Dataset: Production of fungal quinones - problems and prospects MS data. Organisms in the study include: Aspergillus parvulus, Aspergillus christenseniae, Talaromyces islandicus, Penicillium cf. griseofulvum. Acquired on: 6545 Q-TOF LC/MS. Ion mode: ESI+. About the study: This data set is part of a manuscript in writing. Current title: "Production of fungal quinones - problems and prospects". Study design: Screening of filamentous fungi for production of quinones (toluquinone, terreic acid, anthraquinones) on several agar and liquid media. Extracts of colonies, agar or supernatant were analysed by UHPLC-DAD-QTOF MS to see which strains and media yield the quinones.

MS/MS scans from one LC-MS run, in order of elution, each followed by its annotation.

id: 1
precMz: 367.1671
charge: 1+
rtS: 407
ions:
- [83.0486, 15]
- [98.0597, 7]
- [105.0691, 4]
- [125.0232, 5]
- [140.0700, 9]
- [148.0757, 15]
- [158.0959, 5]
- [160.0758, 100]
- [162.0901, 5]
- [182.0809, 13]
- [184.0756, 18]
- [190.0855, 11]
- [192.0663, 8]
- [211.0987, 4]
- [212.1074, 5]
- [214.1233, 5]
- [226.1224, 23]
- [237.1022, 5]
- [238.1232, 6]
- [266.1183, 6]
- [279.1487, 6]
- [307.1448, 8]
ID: Fragments: 226.1224 C15H16NO+, 184.0756 C12H10NO+, 182.0809 C9H12NO3+, 160.0758 C10H10NO+, 148.0757 C9H10NO+, 83.0486 C5H7O+. C21H23N2O4+; most likely C21H22N2O4 as [M+H]+. No structure assigned. Confidence 0.94.
Possible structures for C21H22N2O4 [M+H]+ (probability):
- Speradine a, CC(=O)C1=C(O)C2C3C4C(=O)N(C)c5cccc(c54)CC3C(C)(C)N2C1=O: 42%
- not listed: 58%

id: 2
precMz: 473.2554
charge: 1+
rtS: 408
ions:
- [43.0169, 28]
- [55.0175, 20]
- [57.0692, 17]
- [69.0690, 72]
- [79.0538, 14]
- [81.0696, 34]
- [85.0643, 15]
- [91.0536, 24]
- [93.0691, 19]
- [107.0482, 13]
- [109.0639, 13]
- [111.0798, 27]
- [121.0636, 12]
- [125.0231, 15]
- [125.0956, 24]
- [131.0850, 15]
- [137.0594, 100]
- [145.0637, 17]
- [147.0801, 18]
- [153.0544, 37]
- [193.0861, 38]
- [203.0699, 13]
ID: Ion formula C27H37O7+; adduct and structure open. Confidence 0.92.

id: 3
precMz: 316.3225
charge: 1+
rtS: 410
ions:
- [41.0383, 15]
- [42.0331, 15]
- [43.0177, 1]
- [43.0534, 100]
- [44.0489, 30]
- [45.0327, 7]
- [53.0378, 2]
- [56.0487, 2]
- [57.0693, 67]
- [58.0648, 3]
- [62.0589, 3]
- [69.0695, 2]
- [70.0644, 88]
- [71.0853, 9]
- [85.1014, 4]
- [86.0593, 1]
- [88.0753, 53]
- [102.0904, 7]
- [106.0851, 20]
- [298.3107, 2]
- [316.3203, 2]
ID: Main product ions: 70.0644 C4H8N+, 43.0534 C3H7+. Ion formula C19H42NO2+; adduct and structure open. Confidence 0.94.

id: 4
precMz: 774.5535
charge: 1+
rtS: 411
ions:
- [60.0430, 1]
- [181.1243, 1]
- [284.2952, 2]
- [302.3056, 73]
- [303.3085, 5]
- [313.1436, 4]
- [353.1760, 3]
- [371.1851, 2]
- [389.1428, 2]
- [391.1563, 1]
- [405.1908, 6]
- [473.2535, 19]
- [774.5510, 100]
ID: No confident match or formula.

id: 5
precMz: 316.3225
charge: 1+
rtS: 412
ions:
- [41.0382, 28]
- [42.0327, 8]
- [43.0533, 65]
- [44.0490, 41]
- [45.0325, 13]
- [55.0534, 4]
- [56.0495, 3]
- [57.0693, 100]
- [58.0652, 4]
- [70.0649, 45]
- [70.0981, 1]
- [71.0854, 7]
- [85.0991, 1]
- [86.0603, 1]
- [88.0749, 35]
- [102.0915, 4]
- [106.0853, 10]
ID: Fragment formulas: 70.0649 C4H8N+, 57.0693 C4H9+, 44.0490 C2H6N+, 43.0533 C3H7+. C19H42NO2+; most likely C19H41NO2 as [M+H]+. No structure assigned. Class: Organonitrogen compounds. Confidence 0.94.
Possible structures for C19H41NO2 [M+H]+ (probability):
- 2-[2-hydroxyethyl(pentadecyl)amino]ethanol, CCCCCCCCCCCCCCCN(CCO)CCO: 44%
- 2-[2-hydroxyethyl(13-methyltetradecyl)amino]ethanol, CC(C)CCCCCCCCCCCCN(CCO)CCO: 4%
- not listed: 52%

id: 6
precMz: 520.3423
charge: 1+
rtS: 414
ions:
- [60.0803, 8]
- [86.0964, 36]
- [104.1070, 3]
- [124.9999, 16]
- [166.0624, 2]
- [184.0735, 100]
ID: Main product ions: 184.0735 C5H15NO4P+, 86.0964 C5H12N+. Lipid: LPC 18:2 (C26H50NO7P, [M+H]+).

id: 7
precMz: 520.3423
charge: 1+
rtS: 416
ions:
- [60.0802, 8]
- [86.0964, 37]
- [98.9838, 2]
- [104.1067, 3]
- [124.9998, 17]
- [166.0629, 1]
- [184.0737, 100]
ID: Fragments: 184.0737 C5H15NO4P+, 124.9998 C2H6O4P+, 86.0964 C5H12N+, 60.0802 C3H10N+. Fragments are those of a lysophosphatidylcholine. Mass fits LPC 18:2, C26H50NO7P, as [M+H]+.

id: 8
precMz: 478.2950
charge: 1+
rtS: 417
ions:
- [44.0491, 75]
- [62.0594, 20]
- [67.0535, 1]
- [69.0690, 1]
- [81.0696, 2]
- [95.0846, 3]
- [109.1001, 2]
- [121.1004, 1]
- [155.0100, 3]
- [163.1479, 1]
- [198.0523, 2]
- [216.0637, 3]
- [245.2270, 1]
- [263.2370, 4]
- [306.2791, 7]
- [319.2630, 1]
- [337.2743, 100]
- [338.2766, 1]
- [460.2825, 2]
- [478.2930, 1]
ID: Fragment formulas: 337.2743 C21H37O3+, 62.0594 C2H8NO+, 44.0491 C2H6N+. LPE 18:2, C23H44NO7P, [M+H]+; lysophosphatidylethanolamine by its class-specific fragments.

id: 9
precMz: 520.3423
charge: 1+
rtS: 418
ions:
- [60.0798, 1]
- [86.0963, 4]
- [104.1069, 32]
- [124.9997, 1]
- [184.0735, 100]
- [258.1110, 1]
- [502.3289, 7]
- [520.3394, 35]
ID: Fragment formulas: 184.0735 C5H15NO4P+, 104.1069 C5H14NO+. LPC 18:2, C26H50NO7P, [M+H]+; lysophosphatidylcholine by its class-specific fragments.

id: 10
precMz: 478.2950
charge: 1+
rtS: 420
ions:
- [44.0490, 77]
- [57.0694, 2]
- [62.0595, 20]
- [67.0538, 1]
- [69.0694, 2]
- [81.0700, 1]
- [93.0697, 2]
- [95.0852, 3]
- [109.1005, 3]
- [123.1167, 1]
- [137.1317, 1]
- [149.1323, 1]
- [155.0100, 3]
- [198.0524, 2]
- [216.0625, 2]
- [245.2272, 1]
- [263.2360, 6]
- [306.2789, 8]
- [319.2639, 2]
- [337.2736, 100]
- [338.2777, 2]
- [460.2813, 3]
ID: Main product ions: 337.2736 C21H37O3+, 306.2789 C20H36NO+, 263.2360 C18H31O+, 62.0595 C2H8NO+, 44.0490 C2H6N+. [M+H]+ of LPE 18:2, C23H44NO7P (rule-based lipid annotation).

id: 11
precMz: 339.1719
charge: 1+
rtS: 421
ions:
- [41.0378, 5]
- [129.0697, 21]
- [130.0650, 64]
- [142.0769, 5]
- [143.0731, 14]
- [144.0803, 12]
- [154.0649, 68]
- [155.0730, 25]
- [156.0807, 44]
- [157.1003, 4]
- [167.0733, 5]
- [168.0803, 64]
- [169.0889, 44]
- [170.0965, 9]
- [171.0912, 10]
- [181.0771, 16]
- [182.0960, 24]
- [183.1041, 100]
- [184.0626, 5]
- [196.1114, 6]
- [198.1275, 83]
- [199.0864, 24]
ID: Peaks explained: 199.0864 C12H11N2O+, 198.1275 C14H16N+, 168.0803 C12H10N+, 156.0807 C11H10N+, 154.0649 C11H8N+, 130.0650 C9H8N+. C20H23N2O3+; most likely C20H22N2O3 as [M+H]+. No structure assigned. Confidence 0.99.
Possible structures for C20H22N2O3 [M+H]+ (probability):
- CC(=O)C1=C(O)C(Cc2c[nH]c3cccc(CC=C(C)C)c23)N=C1O: 30%
- CC(O)=C1C(=O)C2C3C4CNc5cccc(c54)CC3C(C)(C)N2C1=O: 15%
- CC(=O)C1=C(O)C2c3c[nH]c4cccc(c34)CC2C(C)(C)N(C)C1=O: 6%
- not listed: 49%

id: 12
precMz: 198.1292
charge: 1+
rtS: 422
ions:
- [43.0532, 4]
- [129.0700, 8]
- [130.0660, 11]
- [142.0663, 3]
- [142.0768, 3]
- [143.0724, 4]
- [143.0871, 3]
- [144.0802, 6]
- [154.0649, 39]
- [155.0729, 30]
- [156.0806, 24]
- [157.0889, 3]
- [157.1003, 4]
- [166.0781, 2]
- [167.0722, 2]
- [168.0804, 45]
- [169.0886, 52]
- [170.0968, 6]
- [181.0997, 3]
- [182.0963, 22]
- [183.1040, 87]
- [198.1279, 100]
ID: Fragment formulas: 182.0963 C13H12N+, 170.0968 C12H12N+, 168.0804 C12H10N+, 156.0806 C11H10N+, 154.0649 C11H8N+, 129.0700 C10H9+. Ion formula C14H16N+; adduct and structure open. Confidence 0.99.
